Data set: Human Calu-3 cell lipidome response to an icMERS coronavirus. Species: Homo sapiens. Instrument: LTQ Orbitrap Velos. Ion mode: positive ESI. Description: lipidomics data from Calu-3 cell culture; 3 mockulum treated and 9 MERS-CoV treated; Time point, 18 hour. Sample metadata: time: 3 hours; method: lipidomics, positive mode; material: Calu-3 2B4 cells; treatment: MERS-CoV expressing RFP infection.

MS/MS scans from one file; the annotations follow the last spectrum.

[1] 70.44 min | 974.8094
91.0537 <58%> (C7H7+)
93.0694 <37%> (C7H9+)
95.0850 <71%> (C7H11+)
105.0694 <43%> (C8H9+)
107.0850 <30%> (C8H11+)
109.1008 <43%> (C8H13+)
117.0695 <33%> (C9H9+)
119.0851 <57%> (C9H11+)
121.1008 <48%> (C9H13+)
131.0852 <54%> (C10H11+)
133.1009 <47%> (C10H13+)
135.1163 <36%> (C10H15+)
145.1007 <38%> (C11H13+)
147.1166 <29%> (C11H15+)
159.1164 <25%> (C12H15+)
171.1166 <27%> (C13H15+)
203.1787 <47%> (C15H23+)
625.5161 <34%> (C41H69O4+)
627.5325 <43%> (C41H71O4+)
629.5486 <100%> (C41H73O4+)
653.5480 <56%> (C43H73O4+)
675.5308 <31%> (C45H71O4+)
[2] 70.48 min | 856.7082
124.9995 <3%>
184.0728 <100%> (C5H15NO4P+)
551.4940 <2%>
[3] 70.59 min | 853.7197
95.0850 <2%> (C7H11+)
109.1008 <1%> (C8H13+)
121.1009 <1%> (C9H13+)
184.0729 <1%>
265.2519 <2%> (C18H33O+)
549.4868 <15%> (C35H65O4+)
550.4903 <4%>
571.4683 <14%>
572.4721 <4%>
575.5024 <7%> (C37H67O4+)
576.5064 <2%>
577.5175 <7%> (C37H69O4+)
578.5215 <2%>
597.4842 <8%> (C37H66NaO4+)
598.4872 <2%>
599.4998 <7%>
600.5031 <2%>
603.5338 <4%> (C39H71O4+)
604.5380 <1%>
625.5157 <4%> (C39H70NaO4+)
626.5188 <1%>
853.7230 <100%> (C53H98NaO6+ (precursor))
[4] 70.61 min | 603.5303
93.0694 <24%> (C7H9+)
95.0850 <100%> (C7H11+)
97.0642 <5%> (C6H9O+)
97.1007 <56%> (C7H13+)
107.0851 <26%> (C8H11+)
109.1008 <69%> (C8H13+)
111.0801 <7%> (C7H11O+)
111.1164 <27%> (C8H15+)
121.1009 <69%> (C9H13+)
123.1165 <28%> (C9H15+)
135.1165 <73%> (C10H15+)
137.1322 <10%> (C10H17+)
139.1116 <7%> (C9H15O+)
149.1322 <36%> (C11H17+)
151.1479 <10%> (C11H19+)
153.1271 <8%> (C10H17O+)
163.1479 <14%> (C12H19+)
165.1634 <10%> (C12H21+)
177.1633 <6%> (C13H21+)
247.2415 <24%> (C18H31+)
265.2521 <44%> (C18H33O+)
603.5332 <59%> (C39H71O4+ (precursor))
[5] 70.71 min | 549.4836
93.0694 <4%> (C7H9+)
95.0850 <32%> (C7H11+)
97.1007 <14%> (C7H13+)
107.0851 <4%> (C8H11+)
109.1008 <22%> (C8H13+)
111.1164 <7%> (C8H15+)
121.1008 <18%> (C9H13+)
123.1164 <15%> (C9H15+)
135.1165 <17%> (C10H15+)
137.1321 <10%> (C10H17+)
139.1116 <3%> (C9H15O+)
149.1321 <8%> (C11H17+)
151.1477 <3%> (C11H19+)
163.1478 <3%> (C12H19+)
211.2052 <6%> (C14H27O+)
219.2101 <8%> (C16H27+)
237.2207 <10%> (C16H29O+)
239.2364 <7%> (C16H31O+)
247.2417 <3%> (C18H31+)
265.2520 <7%> (C18H33O+)
313.2729 <3%> (C19H37O3+)
549.4862 <100%> (C35H65O4+ (precursor))
[6] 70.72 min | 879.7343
95.0850 <2%> (C7H11+)
109.1008 <1%> (C8H13+)
121.1009 <1%> (C9H13+)
135.1164 <1%> (C10H15+)
184.0729 <3%> (C9H12O4+•)
265.2521 <2%> (C18H33O+)
575.5022 <16%> (C37H67O4+)
576.5057 <4%>
577.5173 <6%>
578.5205 <1%>
597.4838 <18%>
598.4871 <4%>
599.4995 <5%>
601.5176 <5%> (C39H69O4+)
602.5211 <1%>
603.5331 <5%> (C39H71O4+)
604.5361 <1%>
623.4988 <7%> (C39H68NaO4+)
624.5031 <2%>
625.5151 <6%>
626.5166 <1%>
879.7382 <100%> (C55H100NaO6+ (precursor))
[7] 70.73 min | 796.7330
95.0850 <11%> (C7H11+)
97.1007 <4%> (C7H13+)
109.1008 <8%> (C8H13+)
111.1163 <2%>
123.1164 <6%> (C9H15+)
137.1322 <3%>
184.0729 <7%>
211.2051 <7%> (C14H27O+)
239.2364 <10%> (C16H31O+)
313.2729 <2%>
495.4394 <13%> (C31H59O4+)
523.4702 <100%> (C33H63O4+)
537.4860 <4%>
551.5015 <57%> (C35H67O4+)
579.5336 <5%> (C37H71O4+)
[8] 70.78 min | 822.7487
95.0850 <13%> (C7H11+)
97.1006 <5%> (C7H13+)
109.1007 <9%> (C8H13+)
111.1163 <3%>
121.1008 <6%> (C9H13+)
123.1164 <7%> (C9H15+)
135.1165 <6%> (C10H15+)
137.1322 <4%> (C10H17+)
149.1321 <3%>
211.2050 <5%> (C14H27O+)
219.2100 <4%> (C16H27+)
237.2208 <6%> (C16H29O+)
239.2364 <12%> (C16H31O+)
265.2520 <4%> (C18H33O+)
285.2411 <3%>
313.2728 <11%> (C19H37O3+)
521.4548 <8%> (C33H61O4+)
523.4702 <42%> (C33H63O4+)
549.4860 <100%> (C35H65O4+)
551.5012 <50%> (C35H67O4+)
577.5171 <34%> (C37H69O4+)
579.5322 <3%>

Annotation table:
1 (974.8094): triacylglycerol; TG 60:9; C63H104O6; [M+NH4]+.
2 (856.7082): Lipid: PC O-42:2 (C50H98NO7P, [M+H]+).
3 (853.7197): Ion formula probably C53H98NaO6+.
4 (603.5303): Ion formula C39H71O4+; adduct and structure open. Likely class: Glycerolipids.
5 (549.4836): Ion formula C35H65O4+; adduct and structure open. Likely class: Glycerolipids.
6 (879.7343): Ion C55H100NaO6+, likely [M+Na]+ of C55H100O6; structure open. Likely class: Glycerolipids.
7 (796.7330): Level 3: TG 46:0 | C49H94O6 | [M+NH4]+.
8 (822.7487): [M+NH4]+ of TG 48:1, C51H96O6 (rule-based lipid annotation). Sum composition; the individual chains are not resolved.
